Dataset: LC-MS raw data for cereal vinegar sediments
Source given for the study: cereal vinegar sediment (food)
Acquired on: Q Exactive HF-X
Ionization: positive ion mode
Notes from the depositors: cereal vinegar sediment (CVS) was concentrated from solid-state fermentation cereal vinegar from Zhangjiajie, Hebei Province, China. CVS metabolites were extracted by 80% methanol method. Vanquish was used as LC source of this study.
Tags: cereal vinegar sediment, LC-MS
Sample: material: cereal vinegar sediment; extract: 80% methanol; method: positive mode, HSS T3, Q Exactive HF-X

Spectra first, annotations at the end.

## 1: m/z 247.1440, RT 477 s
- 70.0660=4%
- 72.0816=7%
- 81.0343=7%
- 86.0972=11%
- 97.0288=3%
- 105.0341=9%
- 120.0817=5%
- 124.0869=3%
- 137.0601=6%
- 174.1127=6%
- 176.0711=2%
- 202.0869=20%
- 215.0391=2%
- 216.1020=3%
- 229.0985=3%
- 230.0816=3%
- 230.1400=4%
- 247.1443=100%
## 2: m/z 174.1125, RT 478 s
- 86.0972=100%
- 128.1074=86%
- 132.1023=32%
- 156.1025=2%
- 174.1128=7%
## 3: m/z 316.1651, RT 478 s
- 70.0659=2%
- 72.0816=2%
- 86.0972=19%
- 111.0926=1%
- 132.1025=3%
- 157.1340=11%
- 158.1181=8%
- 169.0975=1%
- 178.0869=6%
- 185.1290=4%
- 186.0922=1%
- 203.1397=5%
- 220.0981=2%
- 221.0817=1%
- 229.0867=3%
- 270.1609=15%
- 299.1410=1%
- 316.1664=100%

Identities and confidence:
1 (247.1440): Best ion formula, uncertain: C14H19N2O2+.
Peak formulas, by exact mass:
  70.0660: C4H8N+
  72.0816: C4H10N+
  81.0343: C5H5O+
  86.0972: C5H12N+
  97.0288: C5H5O2+
  105.0341: C7H5O+
  120.0817: C8H10N+
  137.0601: C8H9O2+
  176.0711: C10H10NO2+ (C4H9N lost)
  202.0869: C12H12NO2+ (C2H7N lost)
  216.1020: C13H14NO2+ (CH5N lost)
  247.1443: precursor
2 (174.1125): Composition C8H16NO3+; not identified further. Class: Carboxylic acids and derivatives.
Peak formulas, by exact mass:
  86.0972: C5H12N+ (C3H4O3 lost)
  128.1074: C7H14NO+ (CH2O2 lost)
  132.1023: C6H14NO2+ (C2H2O lost)
  174.1128: precursor
3 (316.1651): C17H22N3O3+; most likely C17H21N3O3 as [M+H]+. No structure assigned. Class: Carboxylic acids and derivatives.
Peak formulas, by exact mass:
  70.0659: C4H8N+
  72.0816: C4H10N+
  86.0972: C5H12N+
  111.0926: C6H11N2+
  132.1025: C6H14NO2+
  157.1340: C8H17N2O+
  158.1181: C8H16NO2+
  169.0975: C8H13N2O2+
  178.0869: C10H12NO2+
  185.1290: C9H17N2O2+
  186.0922: C12H12NO+
  220.0981: C12H14NO3+ (C5H8N2 lost)
  229.0867: C14H13O3+ (C3H9N3 lost)
  270.1609: C16H20N3O+ (CH2O2 lost)
  299.1410: C17H19N2O3+ (NH3 lost)
  316.1664: precursor
